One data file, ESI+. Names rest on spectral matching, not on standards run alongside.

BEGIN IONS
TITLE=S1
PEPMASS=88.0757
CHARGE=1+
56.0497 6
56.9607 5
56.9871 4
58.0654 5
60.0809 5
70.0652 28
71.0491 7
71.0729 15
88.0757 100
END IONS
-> Composition C4H10NO+; not identified further. Confidence 1.00. Observed at 336 s. CE 57.
Peaks:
  56.0497 C3H6N+ (CH4O lost)
  58.0654 C3H8N+ (CH2O lost)
  60.0809 C3H10N+ (CO lost)
  70.0652 C4H8N+ (H2O lost)
  71.0491 C4H7O+ (NH3 lost)
  88.0757 C4H10NO+ precursor

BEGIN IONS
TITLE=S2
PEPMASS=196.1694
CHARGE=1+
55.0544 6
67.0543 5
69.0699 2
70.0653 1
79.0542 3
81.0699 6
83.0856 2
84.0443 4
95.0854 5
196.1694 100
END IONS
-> Likely formula C12H21NO ([M+H]+, ion C12H22NO+). Confidence 0.75. Observed at 337 s. CE 57.
Possible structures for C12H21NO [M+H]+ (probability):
  5-[(E)-oct-1-enyl]pyrrolidin-2-one, CCCCCCC=CC1CCC(=O)N1 (16%)
  none of these (84%)
Peaks:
  55.0544 C4H7+
  67.0543 C5H7+
  69.0699 C5H9+
  70.0653 C4H8N+
  79.0542 C6H7+
  81.0699 C6H9+
  83.0856 C6H11+
  84.0443 C4H6NO+
  95.0854 C7H11+
  196.1694 C12H22NO+ precursor

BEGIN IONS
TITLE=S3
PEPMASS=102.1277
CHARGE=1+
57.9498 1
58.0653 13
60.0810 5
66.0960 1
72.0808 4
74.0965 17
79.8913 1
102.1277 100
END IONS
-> Likely formula C6H15N ([M+H]+, ion C6H16N+). Confidence 0.95. Observed at 337 s. CE 57.
Possible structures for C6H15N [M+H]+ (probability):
  Dipropylamine, CCCNCCC (21%)
  Triethylamine, CCN(CC)CC (7%)
  none of these (72%)
Peaks:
  58.0653 C3H8N+ (C3H8 lost)
  60.0810 C3H10N+ (C3H6 lost)
  72.0808 C4H10N+ (C2H6 lost)
  74.0965 C4H12N+ (C2H4 lost)
  102.1277 C6H16N+ precursor

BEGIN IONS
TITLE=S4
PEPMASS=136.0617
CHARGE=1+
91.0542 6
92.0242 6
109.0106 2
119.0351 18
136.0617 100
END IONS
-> Composition C5H6N5+; not identified further. Confidence 1.00. Observed at 338 s. CE 57.
Peaks:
  92.0242 C4H2N3+ (CH4N2 lost)
  119.0351 C5H3N4+ (NH3 lost)
  136.0617 C5H6N5+ precursor

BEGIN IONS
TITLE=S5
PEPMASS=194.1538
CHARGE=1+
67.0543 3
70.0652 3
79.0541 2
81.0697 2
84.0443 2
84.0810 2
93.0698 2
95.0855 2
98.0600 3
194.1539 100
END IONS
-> Likely formula C12H19NO ([M+H]+, ion C12H20NO+). Confidence 0.85. Observed at 338 s. CE 57.
Possible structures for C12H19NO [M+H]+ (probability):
  1-azatricyclo[7.3.1.05,13]tridecan-2-one, O=C1CCC2CCCC3CCCN1C32 (15%)
  4-methyl-9-azatricyclo[7.3.0.03,5]dodecan-8-one, CC1C2CCC(=O)N3CCCC3CC12 (6%)
  C=CCC1CCCC(=O)N2CCCC12 (5%)
  none of these (74%)
Peaks:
  67.0543 C5H7+
  70.0652 C4H8N+
  79.0541 C6H7+
  81.0697 C6H9+
  84.0443 C4H6NO+
  84.0810 C5H10N+
  93.0698 C7H9+
  95.0855 C7H11+ (C5H9NO lost)
  98.0600 C5H8NO+ (C7H12 lost)
  194.1539 C12H20NO+ precursor

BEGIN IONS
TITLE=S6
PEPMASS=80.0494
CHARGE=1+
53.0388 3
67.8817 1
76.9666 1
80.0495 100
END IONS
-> Composition C5H6N+; not identified further. Possibly formed in the source. Confidence 0.99. Observed at 339 s. CE 57.
Peaks:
  53.0388 C4H5+ (HCN lost)
  80.0495 C5H6N+ precursor

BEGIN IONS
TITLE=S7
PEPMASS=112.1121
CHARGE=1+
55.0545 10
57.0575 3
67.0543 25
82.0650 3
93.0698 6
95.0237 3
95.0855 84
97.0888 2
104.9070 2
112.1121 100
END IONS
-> Composition C7H14N+; not identified further. Confidence 1.00. Observed at 339 s. CE 57.
Peaks:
  55.0545 C4H7+ (C3H7N lost)
  67.0543 C5H7+ (C2H7N lost)
  95.0855 C7H11+ (NH3 lost)
  112.1121 C7H14N+ precursor

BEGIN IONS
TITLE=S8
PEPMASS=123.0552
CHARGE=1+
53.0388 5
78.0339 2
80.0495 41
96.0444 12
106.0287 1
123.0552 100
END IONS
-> Nicotinamide, C6H6N2O, [M+H]+, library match (level 2). SMILES N=C(O)c1cccnc1. Observed at 339 s. CE 57.
Peaks:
  53.0388 C4H5+ (C2H2N2O lost)
  78.0339 C5H4N+ (CH3NO lost)
  80.0495 C5H6N+ (HNCO lost)
  96.0444 C5H6NO+ (HCN lost)
  106.0287 C6H4NO+ (NH3 lost)
  123.0552 C6H7N2O+ precursor

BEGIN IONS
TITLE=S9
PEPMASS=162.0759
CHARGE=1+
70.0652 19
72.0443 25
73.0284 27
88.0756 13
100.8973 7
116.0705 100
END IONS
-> Likely formula C6H11NO4 ([M+H]+, ion C6H12NO4+). Likely class: Carboxylic acids and derivatives. Confidence 0.90. Observed at 342 s. CE 57.
Peaks:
  70.0652 C4H8N+ (C2H4O4 lost)
  72.0443 C3H6NO+ (C3H6O3 lost)
  73.0284 C3H5O2+ (C3H7NO2 lost)
  88.0756 C4H10NO+ (C2H2O3 lost)
  116.0705 C5H10NO2+ (CH2O2 lost)

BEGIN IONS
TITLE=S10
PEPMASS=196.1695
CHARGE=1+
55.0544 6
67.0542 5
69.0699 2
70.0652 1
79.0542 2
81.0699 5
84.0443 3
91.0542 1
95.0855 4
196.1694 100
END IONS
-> Likely formula C12H21NO ([M+H]+, ion C12H22NO+). Confidence 0.75. Observed at 342 s. CE 57.
Possible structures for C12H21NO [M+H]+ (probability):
  5-[(E)-oct-1-enyl]pyrrolidin-2-one, CCCCCCC=CC1CCC(=O)N1 (16%)
  none of these (84%)
Peaks:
  55.0544 C4H7+
  67.0542 C5H7+
  69.0699 C5H9+
  70.0652 C4H8N+
  79.0542 C6H7+
  81.0699 C6H9+
  84.0443 C4H6NO+
  91.0542 C7H7+
  95.0855 C7H11+
  196.1694 C12H22NO+ precursor

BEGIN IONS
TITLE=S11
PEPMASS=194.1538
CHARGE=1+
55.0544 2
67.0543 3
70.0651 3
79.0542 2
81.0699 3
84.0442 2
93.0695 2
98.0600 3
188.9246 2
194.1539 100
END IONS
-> Likely formula C12H19NO ([M+H]+, ion C12H20NO+). Confidence 0.84. Observed at 343 s. CE 57.
Possible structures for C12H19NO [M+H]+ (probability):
  1-azatricyclo[7.3.1.05,13]tridecan-2-one, O=C1CCC2CCCC3CCCN1C32 (15%)
  4-methyl-9-azatricyclo[7.3.0.03,5]dodecan-8-one, CC1C2CCC(=O)N3CCCC3CC12 (6%)
  C=CCC1CCCC(=O)N2CCCC12 (5%)
  none of these (74%)
Peaks:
  55.0544 C4H7+
  67.0543 C5H7+
  70.0651 C4H8N+
  79.0542 C6H7+
  81.0699 C6H9+
  84.0442 C4H6NO+
  93.0695 C7H9+
  98.0600 C5H8NO+ (C7H12 lost)
  194.1539 C12H20NO+ precursor

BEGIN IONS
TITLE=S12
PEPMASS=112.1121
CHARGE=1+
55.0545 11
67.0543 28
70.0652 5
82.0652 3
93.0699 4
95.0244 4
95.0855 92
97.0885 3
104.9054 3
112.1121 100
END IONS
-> Composition C7H14N+; not identified further. Confidence 1.00. Observed at 343 s. CE 57.
Peaks:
  55.0545 C4H7+ (C3H7N lost)
  67.0543 C5H7+ (C2H7N lost)
  70.0652 C4H8N+ (C3H6 lost)
  95.0855 C7H11+ (NH3 lost)
  112.1121 C7H14N+ precursor

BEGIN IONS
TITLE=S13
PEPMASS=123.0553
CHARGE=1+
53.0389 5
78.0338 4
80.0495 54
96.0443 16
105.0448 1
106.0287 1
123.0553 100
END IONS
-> [M+H]+ of Nicotinamide (C6H6N2O); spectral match. N=C(O)c1cccnc1 Ambiguous: Isonicotinamide (NC(=O)c1ccncc1) fits too. Observed at 344 s. CE 57.
Peaks:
  53.0389 C4H5+ (C2H2N2O lost)
  78.0338 C5H4N+ (CH3NO lost)
  80.0495 C5H6N+ (HNCO lost)
  96.0443 C5H6NO+ (HCN lost)
  105.0448 C6H5N2+ (H2O lost)
  106.0287 C6H4NO+ (NH3 lost)
  123.0553 C6H7N2O+ precursor

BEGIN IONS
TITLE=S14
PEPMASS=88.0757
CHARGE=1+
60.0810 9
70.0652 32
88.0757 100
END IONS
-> Likely formula C4H9NO ([M+H]+, ion C4H10NO+). Confidence 0.96. Observed at 346 s. CE 57.
Possible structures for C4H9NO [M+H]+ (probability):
  Isobutyramide, CC(C)C(N)=O (4%)
  2-(1-Aziridinyl)ethanol, OCCN1CC1 (4%)
  pyrrolidin-3-ol, OC1CCNC1 (3%)
  none of these (89%)
Peaks:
  60.0810 C3H10N+ (CO lost)
  70.0652 C4H8N+ (H2O lost)
  88.0757 C4H10NO+ precursor

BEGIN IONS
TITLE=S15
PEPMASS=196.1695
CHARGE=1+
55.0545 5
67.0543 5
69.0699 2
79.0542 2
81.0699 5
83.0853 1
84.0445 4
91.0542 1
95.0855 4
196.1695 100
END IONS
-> Likely formula C12H21NO ([M+H]+, ion C12H22NO+). Confidence 0.75. Observed at 346 s. CE 57.
Possible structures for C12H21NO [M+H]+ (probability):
  5-[(E)-oct-1-enyl]pyrrolidin-2-one, CCCCCCC=CC1CCC(=O)N1 (16%)
  none of these (84%)
Peaks:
  55.0545 C4H7+
  67.0543 C5H7+
  69.0699 C5H9+
  79.0542 C6H7+
  81.0699 C6H9+
  83.0853 C6H11+
  84.0445 C4H6NO+
  91.0542 C7H7+
  95.0855 C7H11+
  196.1695 C12H22NO+ precursor

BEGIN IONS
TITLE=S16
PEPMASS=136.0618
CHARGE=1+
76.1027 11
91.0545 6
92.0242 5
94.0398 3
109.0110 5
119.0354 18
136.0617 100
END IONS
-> Composition C5H6N5+; not identified further. Likely class: Imidazopyrimidines. Confidence 1.00. Observed at 347 s. CE 57.
Peaks:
  92.0242 C4H2N3+ (CH4N2 lost)
  94.0398 C4H4N3+ (CH2N2 lost)
  119.0354 C5H3N4+ (NH3 lost)
  136.0617 C5H6N5+ precursor

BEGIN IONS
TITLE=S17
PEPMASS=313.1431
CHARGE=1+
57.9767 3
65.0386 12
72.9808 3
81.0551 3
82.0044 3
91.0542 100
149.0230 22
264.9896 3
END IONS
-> Composition C19H21O4+; not identified further. Confidence 1.00. Observed at 347 s. CE 57.
Peaks:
  65.0386 C5H5+
  91.0542 C7H7+
  149.0230 C8H5O3+

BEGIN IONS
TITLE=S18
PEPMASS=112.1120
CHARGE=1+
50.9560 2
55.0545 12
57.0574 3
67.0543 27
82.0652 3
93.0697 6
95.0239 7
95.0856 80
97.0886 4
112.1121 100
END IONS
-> Composition C7H14N+; not identified further. Confidence 1.00. Observed at 348 s. CE 57.
Peaks:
  55.0545 C4H7+ (C3H7N lost)
  67.0543 C5H7+ (C2H7N lost)
  82.0652 C5H8N+ (C2H6 lost)
  95.0856 C7H11+ (NH3 lost)
  112.1121 C7H14N+ precursor

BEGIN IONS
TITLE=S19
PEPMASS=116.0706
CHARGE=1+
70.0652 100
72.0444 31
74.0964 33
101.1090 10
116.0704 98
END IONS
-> Likely formula C5H9NO2 ([M+H]+, ion C5H10NO2+). Confidence 0.94. Observed at 348 s. CE 57.
Possible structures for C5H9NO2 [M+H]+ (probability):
  Proline, O=C(O)C1CCCN1 (41%)
  none of these (59%)
Peaks:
  70.0652 C4H8N+ (CH2O2 lost)
  72.0444 C3H6NO+ (C2H4O lost)
  116.0704 C5H10NO2+ precursor

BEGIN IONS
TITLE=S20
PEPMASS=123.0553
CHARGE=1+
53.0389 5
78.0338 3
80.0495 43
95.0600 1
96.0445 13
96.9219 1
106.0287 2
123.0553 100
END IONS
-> Putatively Nicotinamide (C6H6N2O, [M+H]+): N=C(O)c1cccnc1. Observed at 349 s. CE 57.
Peaks:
  53.0389 C4H5+ (C2H2N2O lost)
  78.0338 C5H4N+ (CH3NO lost)
  80.0495 C5H6N+ (HNCO lost)
  96.0445 C5H6NO+ (HCN lost)
  106.0287 C6H4NO+ (NH3 lost)
  123.0553 C6H7N2O+ precursor

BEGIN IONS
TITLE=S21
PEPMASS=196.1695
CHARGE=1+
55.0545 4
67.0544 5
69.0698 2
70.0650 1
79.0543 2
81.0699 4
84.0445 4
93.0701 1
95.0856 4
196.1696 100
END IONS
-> Likely formula C12H21NO ([M+H]+, ion C12H22NO+). Confidence 0.75. Observed at 350 s. CE 57.
Possible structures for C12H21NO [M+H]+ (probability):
  5-[(E)-oct-1-enyl]pyrrolidin-2-one, CCCCCCC=CC1CCC(=O)N1 (16%)
  none of these (84%)
Peaks:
  55.0545 C4H7+
  67.0544 C5H7+
  69.0698 C5H9+
  70.0650 C4H8N+
  79.0543 C6H7+
  81.0699 C6H9+
  84.0445 C4H6NO+
  93.0701 C7H9+
  95.0856 C7H11+
  196.1696 C12H22NO+ precursor

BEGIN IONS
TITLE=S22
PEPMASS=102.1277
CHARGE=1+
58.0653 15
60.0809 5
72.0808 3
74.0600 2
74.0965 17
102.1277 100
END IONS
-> Composition C6H16N+; not identified further. Likely class: Organonitrogen compounds. Confidence 1.00. Observed at 351 s. CE 57.
Peaks:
  58.0653 C3H8N+ (C3H8 lost)
  60.0809 C3H10N+ (C3H6 lost)
  72.0808 C4H10N+ (C2H6 lost)
  74.0965 C4H12N+ (C2H4 lost)
  102.1277 C6H16N+ precursor

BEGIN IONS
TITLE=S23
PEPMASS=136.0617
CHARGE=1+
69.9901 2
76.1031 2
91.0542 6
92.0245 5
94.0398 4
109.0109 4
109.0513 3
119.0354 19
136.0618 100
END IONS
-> Composition C5H6N5+; not identified further. Likely class: Imidazopyrimidines. Confidence 1.00. Observed at 351 s. CE 57.
Peaks:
  92.0245 C4H2N3+ (CH4N2 lost)
  94.0398 C4H4N3+ (CH2N2 lost)
  109.0513 C4H5N4+ (HCN lost)
  119.0354 C5H3N4+ (NH3 lost)
  136.0618 C5H6N5+ precursor

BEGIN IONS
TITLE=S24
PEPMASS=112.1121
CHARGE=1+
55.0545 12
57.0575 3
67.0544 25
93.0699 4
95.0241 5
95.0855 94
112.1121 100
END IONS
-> Composition C7H14N+; not identified further. Confidence 1.00. Observed at 353 s. CE 57.
Peaks:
  55.0545 C4H7+ (C3H7N lost)
  67.0544 C5H7+ (C2H7N lost)
  95.0855 C7H11+ (NH3 lost)
  112.1121 C7H14N+ precursor

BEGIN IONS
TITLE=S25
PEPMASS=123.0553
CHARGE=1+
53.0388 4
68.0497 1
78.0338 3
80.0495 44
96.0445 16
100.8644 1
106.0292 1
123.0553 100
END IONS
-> [M+H]+ of Nicotinamide (C6H6N2O); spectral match. c1ccncc1C(=N)O. Observed at 353 s. CE 57.
Peaks:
  53.0388 C4H5+ (C2H2N2O lost)
  68.0497 C4H6N+ (C2HNO lost)
  78.0338 C5H4N+ (CH3NO lost)
  80.0495 C5H6N+ (HNCO lost)
  96.0445 C5H6NO+ (HCN lost)
  106.0292 C6H4NO+ (NH3 lost)
  123.0553 C6H7N2O+ precursor

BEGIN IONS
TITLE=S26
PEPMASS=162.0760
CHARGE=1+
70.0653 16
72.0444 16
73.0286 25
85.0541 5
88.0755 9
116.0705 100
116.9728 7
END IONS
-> Likely formula C6H11NO4 ([M+H]+, ion C6H12NO4+). Likely class: Carboxylic acids and derivatives. Confidence 0.90. Observed at 353 s. CE 57.
Peaks:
  70.0653 C4H8N+ (C2H4O4 lost)
  72.0444 C3H6NO+ (C3H6O3 lost)
  73.0286 C3H5O2+ (C3H7NO2 lost)
  88.0755 C4H10NO+ (C2H2O3 lost)
  116.0705 C5H10NO2+ (CH2O2 lost)

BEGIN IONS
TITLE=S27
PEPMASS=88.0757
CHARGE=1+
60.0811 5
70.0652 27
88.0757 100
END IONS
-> Likely formula C4H9NO ([M+H]+, ion C4H10NO+). Confidence 0.96. Observed at 354 s. CE 57.
Possible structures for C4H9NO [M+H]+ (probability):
  Isobutyramide, CC(C)C(N)=O (4%)
  2-(1-Aziridinyl)ethanol, OCCN1CC1 (4%)
  pyrrolidin-3-ol, OC1CCNC1 (3%)
  none of these (89%)
Peaks:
  60.0811 C3H10N+ (CO lost)
  70.0652 C4H8N+ (H2O lost)
  88.0757 C4H10NO+ precursor

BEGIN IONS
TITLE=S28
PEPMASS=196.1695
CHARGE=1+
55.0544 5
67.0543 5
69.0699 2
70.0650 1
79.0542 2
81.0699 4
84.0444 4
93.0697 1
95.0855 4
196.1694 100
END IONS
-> Likely formula C12H21NO ([M+H]+, ion C12H22NO+). Confidence 0.75. Observed at 355 s. CE 57.
Possible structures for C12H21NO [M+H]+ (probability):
  5-[(E)-oct-1-enyl]pyrrolidin-2-one, CCCCCCC=CC1CCC(=O)N1 (17%)
  none of these (83%)
Peaks:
  55.0544 C4H7+
  67.0543 C5H7+
  69.0699 C5H9+
  70.0650 C4H8N+
  79.0542 C6H7+
  81.0699 C6H9+
  84.0444 C4H6NO+
  93.0697 C7H9+
  95.0855 C7H11+
  196.1694 C12H22NO+ precursor

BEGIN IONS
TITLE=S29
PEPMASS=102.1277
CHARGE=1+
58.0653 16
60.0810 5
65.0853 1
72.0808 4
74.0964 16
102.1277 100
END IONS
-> Composition C6H16N+; not identified further. Confidence 1.00. Observed at 356 s. CE 57.
Peaks:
  58.0653 C3H8N+ (C3H8 lost)
  60.0810 C3H10N+ (C3H6 lost)
  72.0808 C4H10N+ (C2H6 lost)
  74.0964 C4H12N+ (C2H4 lost)
  102.1277 C6H16N+ precursor

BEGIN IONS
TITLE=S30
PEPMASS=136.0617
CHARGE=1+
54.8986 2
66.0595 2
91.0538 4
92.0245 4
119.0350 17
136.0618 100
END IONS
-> Composition C5H6N5+; not identified further. Confidence 1.00. Observed at 356 s. CE 57.
Peaks:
  92.0245 C4H2N3+ (CH4N2 lost)
  119.0350 C5H3N4+ (NH3 lost)
  136.0618 C5H6N5+ precursor

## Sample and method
Mass spectrometer: Thermo Q Exactive HF hybrid Orbitrap
Run type: blank
Study: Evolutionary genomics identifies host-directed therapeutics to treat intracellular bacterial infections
